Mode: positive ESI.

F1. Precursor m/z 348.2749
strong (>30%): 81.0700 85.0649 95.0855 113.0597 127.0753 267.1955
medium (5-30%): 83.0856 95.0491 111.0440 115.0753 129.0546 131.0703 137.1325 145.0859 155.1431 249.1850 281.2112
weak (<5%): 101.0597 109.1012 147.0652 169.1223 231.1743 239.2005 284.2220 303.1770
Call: Ion C18H38NO5+, likely [M+NH4]+ of C18H34O5; structure open. Confidence 0.94. tR 10.4 min.
Annotated peaks: m/z 284.2220 C16H30NO3+ loss of C2H8O2 | m/z 281.2112 C17H29O3+ loss of CH9NO2 | m/z 267.1955 C16H27O3+ loss of C2H11NO2 | m/z 249.1850 C16H25O2+ loss of C2H13NO3 | m/z 169.1223 C10H17O2+ loss of C8H21NO3 | m/z 155.1431 C10H19O+ loss of C8H19NO4 | m/z 147.0652 C6H11O4+ | m/z 145.0859 C7H13O3+ | m/z 137.1325 C10H17+ | m/z 131.0703 C6H11O3+ | m/z 129.0546 C6H9O3+ | m/z 127.0753 C7H11O2+ | m/z 115.0753 C6H11O2+ | m/z 113.0597 C6H9O2+ | m/z 111.0440 C6H7O2+ | m/z 95.0855 C7H11+ | m/z 95.0491 C6H7O+ | m/z 85.0649 C5H9O+ | m/z 83.0856 C6H11+ | m/z 81.0700 C6H9+

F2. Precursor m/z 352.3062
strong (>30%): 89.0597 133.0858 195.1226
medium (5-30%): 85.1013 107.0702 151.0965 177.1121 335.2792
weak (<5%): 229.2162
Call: Ion C18H42NO5+, likely [M+NH4]+ of C18H38O5; structure open. Confidence 0.99. tR 10.4 min.
Annotated peaks: m/z 335.2792 C18H39O5+ loss of NH3 | m/z 195.1226 C8H19O5+ loss of C10H23N | m/z 151.0965 C6H15O4+ | m/z 107.0702 C4H11O3+ | m/z 85.1013 C6H13+
Candidates for C18H38O5 [M+NH4]+, with the chance of each: 2-[2-[2-(2-decoxyethoxy)ethoxy]ethoxy]ethanol, CCCCCCCCCCOCCOCCOCCOCCO 0.37 | 2-[2-[2-[2-(8-methylnonoxy)ethoxy]ethoxy]ethoxy]ethanol, CC(C)CCCCCCCOCCOCCOCCOCCO 0.05 | not listed 0.58

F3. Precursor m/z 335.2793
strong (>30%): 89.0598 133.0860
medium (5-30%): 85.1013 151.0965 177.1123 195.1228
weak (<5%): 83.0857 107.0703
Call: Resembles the [M+H]+ spectrum of Tetraethyleneglycol monobutyl ether (CCCCOCCOCCOCCOCCO, m/z 251.1853); the precursor differs by +C6H12. 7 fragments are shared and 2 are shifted. Formula C18H38O5, [M+H]+. The link is tentative. May be an in-source fragment of F2. tR 10.4 min.
Annotated peaks: m/z 195.1228 C8H19O5+ loss of C10H20 | m/z 151.0965 C6H15O4+ loss of C12H24O | m/z 107.0703 C4H11O3+ | m/z 83.0857 C6H11+

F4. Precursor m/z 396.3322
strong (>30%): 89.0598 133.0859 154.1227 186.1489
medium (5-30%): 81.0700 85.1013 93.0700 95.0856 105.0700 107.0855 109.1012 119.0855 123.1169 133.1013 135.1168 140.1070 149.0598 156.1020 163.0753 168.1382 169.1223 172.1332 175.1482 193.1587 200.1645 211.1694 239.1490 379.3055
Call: The ion is C20H46NO6+. Confidence 1.00. tR 10.5 min.
Annotated peaks: m/z 379.3055 C20H43O6+ loss of NH3 | m/z 239.1490 C10H23O6+ loss of C10H23N | m/z 211.1694 C13H23O2+ loss of C7H23NO4 | m/z 200.1645 C11H22NO2+ loss of C9H24O4 | m/z 193.1587 C13H21O+ | m/z 186.1489 C10H20NO2+ | m/z 175.1482 C13H19+ | m/z 172.1332 C9H18NO2+ | m/z 169.1223 C10H17O2+ | m/z 168.1382 C10H18NO+ | m/z 156.1020 C8H14NO2+ | m/z 154.1227 C9H16NO+ | m/z 135.1168 C10H15+ | m/z 133.1013 C10H13+ | m/z 133.0859 C6H13O3+ | m/z 123.1169 C9H15+ | m/z 119.0855 C9H11+ | m/z 109.1012 C8H13+ | m/z 107.0855 C8H11+ | m/z 105.0700 C8H9+ | m/z 95.0856 C7H11+ | m/z 93.0700 C7H9+ | m/z 89.0598 C4H9O2+ | m/z 85.1013 C6H13+ | m/z 81.0700 C6H9+

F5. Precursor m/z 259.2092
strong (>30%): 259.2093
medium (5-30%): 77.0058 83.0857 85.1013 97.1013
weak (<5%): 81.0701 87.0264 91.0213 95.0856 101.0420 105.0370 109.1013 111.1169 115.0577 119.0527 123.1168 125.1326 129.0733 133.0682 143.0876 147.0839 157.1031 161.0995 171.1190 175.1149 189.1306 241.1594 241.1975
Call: Ion C15H31OS+, likely [M+H]+ of C15H30OS; structure open. Confidence 0.92. tR 10.5 min.
Annotated peaks: m/z 259.2093 C15H31OS+ precursor | m/z 189.1306 C10H21OS+ loss of C5H10 | m/z 175.1149 C9H19OS+ loss of C6H12 | m/z 161.0995 C8H17OS+ loss of C7H14 | m/z 147.0839 C7H15OS+ loss of C8H16 | m/z 133.0682 C6H13OS+ loss of C9H18 | m/z 129.0733 C7H13S+ loss of C8H18O | m/z 125.1326 C9H17+ loss of C6H14OS | m/z 123.1168 C9H15+ loss of C6H16OS | m/z 119.0527 C5H11OS+ loss of C10H20 | m/z 115.0577 C6H11S+ loss of C9H20O | m/z 111.1169 C8H15+ loss of C7H16OS | m/z 109.1013 C8H13+ loss of C7H18OS | m/z 105.0370 C4H9OS+ loss of C11H22 | m/z 101.0420 C5H9S+ loss of C10H22O | m/z 97.1013 C7H13+ loss of C8H18OS | m/z 95.0856 C7H11+ loss of C8H20OS | m/z 91.0213 C3H7OS+ loss of C12H24 | m/z 87.0264 C4H7S+ loss of C11H24O | m/z 85.1013 C6H13+ loss of C9H18OS | m/z 83.0857 C6H11+ loss of C9H20OS | m/z 81.0701 C6H9+ loss of C9H22OS | m/z 77.0058 C2H5OS+ loss of C13H26

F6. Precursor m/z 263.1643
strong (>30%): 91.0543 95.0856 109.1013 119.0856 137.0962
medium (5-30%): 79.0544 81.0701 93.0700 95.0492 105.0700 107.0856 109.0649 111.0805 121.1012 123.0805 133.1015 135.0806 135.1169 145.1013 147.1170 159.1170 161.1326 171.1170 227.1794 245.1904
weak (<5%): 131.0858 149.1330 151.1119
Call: The ion is C16H23O3+. Confidence 1.00. tR 10.5 min.
Annotated peaks: m/z 171.1170 C13H15+ loss of C3H8O3 | m/z 161.1326 C12H17+ loss of C4H6O3 | m/z 159.1170 C12H15+ loss of C4H8O3 | m/z 151.1119 C10H15O+ loss of C6H8O2 | m/z 149.1330 C11H17+ loss of C5H6O3 | m/z 147.1170 C11H15+ loss of C5H8O3 | m/z 145.1013 C11H13+ loss of C5H10O3 | m/z 137.0962 C9H13O+ loss of C7H10O2 | m/z 135.1169 C10H15+ loss of C6H8O3 | m/z 135.0806 C9H11O+ loss of C7H12O2 | m/z 133.1015 C10H13+ loss of C6H10O3 | m/z 131.0858 C10H11+ loss of C6H12O3 | m/z 123.0805 C8H11O+ loss of C8H12O2 | m/z 119.0856 C9H11+ loss of C7H12O3 | m/z 111.0805 C7H11O+ loss of C9H12O2 | m/z 109.1013 C8H13+ loss of C8H10O3 | m/z 109.0649 C7H9O+ loss of C9H14O2 | m/z 107.0856 C8H11+ loss of C8H12O3 | m/z 105.0700 C8H9+ loss of C8H14O3 | m/z 95.0856 C7H11+ loss of C9H12O3 | m/z 95.0492 C6H7O+ loss of C10H16O2 | m/z 93.0700 C7H9+ loss of C9H14O3 | m/z 91.0543 C7H7+ loss of C9H16O3 | m/z 81.0701 C6H9+ loss of C10H14O3 | m/z 79.0544 C6H7+ loss of C10H16O3

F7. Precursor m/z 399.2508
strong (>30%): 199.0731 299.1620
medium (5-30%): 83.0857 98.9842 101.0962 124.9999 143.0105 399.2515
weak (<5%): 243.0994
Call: Neutral formula C18H39O7P ([M+H]+); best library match Tri(butoxyethyl)phosphate, SMILES CCCCOCCOP(=O)(OCCOCCCC)OCCOCCCC. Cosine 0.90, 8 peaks. tR 10.5 min.
Annotated peaks: m/z 399.2515 C18H40O7P+ precursor | m/z 299.1620 C12H28O6P+ (piece *OP(=O)(OCCOCCCC)OCCOCCCC) | m/z 243.0994 C8H20O6P+ loss of C10H20O | m/z 199.0731 C6H16O5P+ | m/z 143.0105 C2H8O5P+ | m/z 124.9999 C2H6O4P+ | m/z 101.0962 C6H13O+ (piece *CCOCCCC) | m/z 98.9842 H4O4P+ | m/z 83.0857 C6H11+

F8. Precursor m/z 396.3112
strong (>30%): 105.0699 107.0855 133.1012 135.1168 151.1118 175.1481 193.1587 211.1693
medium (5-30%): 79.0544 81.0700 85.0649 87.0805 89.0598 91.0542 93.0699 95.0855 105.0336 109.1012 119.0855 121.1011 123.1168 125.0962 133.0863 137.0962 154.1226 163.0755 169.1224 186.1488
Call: The ion is C23H42NO4+. Confidence 1.00. tR 10.5 min.
Annotated peaks: m/z 211.1693 C13H23O2+ loss of C10H19NO2 | m/z 193.1587 C13H21O+ | m/z 186.1488 C10H20NO2+ | m/z 175.1481 C13H19+ | m/z 169.1224 C10H17O2+ | m/z 163.0755 C10H11O2+ | m/z 154.1226 C9H16NO+ | m/z 151.1118 C10H15O+ | m/z 137.0962 C9H13O+ | m/z 135.1168 C10H15+ | m/z 133.1012 C10H13+ | m/z 125.0962 C8H13O+ | m/z 123.1168 C9H15+ | m/z 119.0855 C9H11+ | m/z 109.1012 C8H13+ | m/z 107.0855 C8H11+ | m/z 105.0699 C8H9+ | m/z 105.0336 C7H5O+ | m/z 95.0855 C7H11+ | m/z 93.0699 C7H9+ | m/z 91.0542 C7H7+ | m/z 87.0805 C5H11O+ | m/z 85.0649 C5H9O+ | m/z 81.0700 C6H9+ | m/z 79.0544 C6H7+

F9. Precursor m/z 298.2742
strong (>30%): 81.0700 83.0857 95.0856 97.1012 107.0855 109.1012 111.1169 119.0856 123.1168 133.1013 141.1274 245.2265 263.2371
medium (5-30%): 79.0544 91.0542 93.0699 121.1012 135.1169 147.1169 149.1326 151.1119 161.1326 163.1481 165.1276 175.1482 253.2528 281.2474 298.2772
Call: The ion is C18H36NO2+. Confidence 1.00. tR 10.5 min.
Annotated peaks: m/z 298.2772 C18H36NO2+ precursor | m/z 281.2474 C18H33O2+ loss of NH3 | m/z 263.2371 C18H31O+ loss of H2O + NH3 | m/z 253.2528 C17H33O+ loss of CH3NO | m/z 245.2265 C18H29+ loss of 2 H2O + NH3 | m/z 163.1481 C12H19+ loss of C6H17NO2 | m/z 161.1326 C12H17+ loss of C6H19NO2 | m/z 151.1119 C10H15O+ loss of C8H21NO | m/z 149.1326 C11H17+ loss of C7H19NO2 | m/z 147.1169 C11H15+ loss of C7H21NO2 | m/z 141.1274 C9H17O+ loss of C9H19NO | m/z 135.1169 C10H15+ loss of C8H21NO2 | m/z 133.1013 C10H13+ loss of C8H23NO2 | m/z 123.1168 C9H15+ loss of C9H21NO2 | m/z 119.0856 C9H11+ loss of C9H25NO2 | m/z 111.1169 C8H15+ loss of C10H21NO2 | m/z 109.1012 C8H13+ loss of C10H23NO2 | m/z 107.0855 C8H11+ loss of C10H25NO2 | m/z 97.1012 C7H13+ | m/z 95.0856 C7H11+ | m/z 93.0699 C7H9+ | m/z 91.0542 C7H7+ | m/z 83.0857 C6H11+ | m/z 81.0700 C6H9+ | m/z 79.0544 C6H7+

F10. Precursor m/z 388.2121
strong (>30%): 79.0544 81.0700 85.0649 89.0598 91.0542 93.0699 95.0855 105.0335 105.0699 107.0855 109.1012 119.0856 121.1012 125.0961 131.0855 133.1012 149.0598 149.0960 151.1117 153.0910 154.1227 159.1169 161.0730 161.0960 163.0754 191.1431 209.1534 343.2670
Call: The ion is C22H30NO5+. Confidence 0.97. tR 10.5 min.
Annotated peaks: m/z 209.1534 C13H21O2+ loss of C9H9NO3 | m/z 191.1431 C13H19O+ loss of C9H11NO4 | m/z 163.0754 C10H11O2+ | m/z 161.0960 C11H13O+ | m/z 159.1169 C12H15+ | m/z 154.1227 C9H16NO+ | m/z 153.0910 C9H13O2+ | m/z 151.1117 C10H15O+ | m/z 149.0960 C10H13O+ | m/z 149.0598 C9H9O2+ | m/z 133.1012 C10H13+ | m/z 131.0855 C10H11+ | m/z 125.0961 C8H13O+ | m/z 119.0856 C9H11+ | m/z 109.1012 C8H13+ | m/z 107.0855 C8H11+ | m/z 105.0699 C8H9+ | m/z 105.0335 C7H5O+ | m/z 95.0855 C7H11+ | m/z 93.0699 C7H9+ | m/z 91.0542 C7H7+ | m/z 85.0649 C5H9O+ | m/z 81.0700 C6H9+ | m/z 79.0544 C6H7+

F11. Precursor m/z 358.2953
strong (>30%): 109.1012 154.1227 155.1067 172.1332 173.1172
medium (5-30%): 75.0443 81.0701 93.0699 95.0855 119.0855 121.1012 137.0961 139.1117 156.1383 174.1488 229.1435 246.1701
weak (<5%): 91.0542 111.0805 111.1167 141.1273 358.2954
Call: The ion is C20H40NO4+. Confidence 0.93. tR 10.6 min.
Annotated peaks: m/z 358.2954 C20H40NO4+ precursor | m/z 246.1701 C12H24NO4+ loss of C8H16 | m/z 229.1435 C12H21O4+ loss of C8H19N | m/z 174.1488 C9H20NO2+ loss of C11H20O2 | m/z 173.1172 C9H17O3+ loss of C11H23NO | m/z 172.1332 C9H18NO2+ loss of C11H22O2 | m/z 156.1383 C9H18NO+ | m/z 155.1067 C9H15O2+ | m/z 154.1227 C9H16NO+ | m/z 141.1273 C9H17O+ | m/z 139.1117 C9H15O+ | m/z 137.0961 C9H13O+ | m/z 119.0855 C9H11+ | m/z 109.1012 C8H13+ | m/z 95.0855 C7H11+ | m/z 93.0699 C7H9+ | m/z 81.0701 C6H9+ | m/z 75.0443 C3H7O2+

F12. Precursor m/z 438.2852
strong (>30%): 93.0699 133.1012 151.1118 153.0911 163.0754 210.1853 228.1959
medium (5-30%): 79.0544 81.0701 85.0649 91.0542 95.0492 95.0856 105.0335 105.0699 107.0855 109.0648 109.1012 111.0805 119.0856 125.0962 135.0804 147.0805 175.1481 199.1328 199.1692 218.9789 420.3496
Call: The ion is C24H40NO6+. Confidence 1.00. tR 10.6 min.
Annotated peaks: m/z 228.1959 C13H26NO2+ | m/z 210.1853 C13H24NO+ | m/z 199.1692 C12H23O2+ | m/z 199.1328 C11H19O3+ | m/z 175.1481 C13H19+ | m/z 163.0754 C10H11O2+ | m/z 153.0911 C9H13O2+ | m/z 151.1118 C10H15O+ | m/z 147.0805 C10H11O+ | m/z 135.0804 C9H11O+ | m/z 133.1012 C10H13+ | m/z 125.0962 C8H13O+ | m/z 119.0856 C9H11+ | m/z 111.0805 C7H11O+ | m/z 109.1012 C8H13+ | m/z 109.0648 C7H9O+ | m/z 107.0855 C8H11+ | m/z 105.0699 C8H9+ | m/z 105.0335 C7H5O+ | m/z 95.0856 C7H11+ | m/z 95.0492 C6H7O+ | m/z 93.0699 C7H9+ | m/z 91.0542 C7H7+ | m/z 85.0649 C5H9O+ | m/z 81.0701 C6H9+ | m/z 79.0544 C6H7+

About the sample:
Source given for the study: environmental samples
Instrument: Q Exactive
Study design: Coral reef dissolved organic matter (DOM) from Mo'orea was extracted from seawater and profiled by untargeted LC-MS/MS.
Setting: coral reef, Mo'orea
Method: Q Exactive LC-MS/MS, PPL extract
Material: seawater DOM (PPL extract)
Title: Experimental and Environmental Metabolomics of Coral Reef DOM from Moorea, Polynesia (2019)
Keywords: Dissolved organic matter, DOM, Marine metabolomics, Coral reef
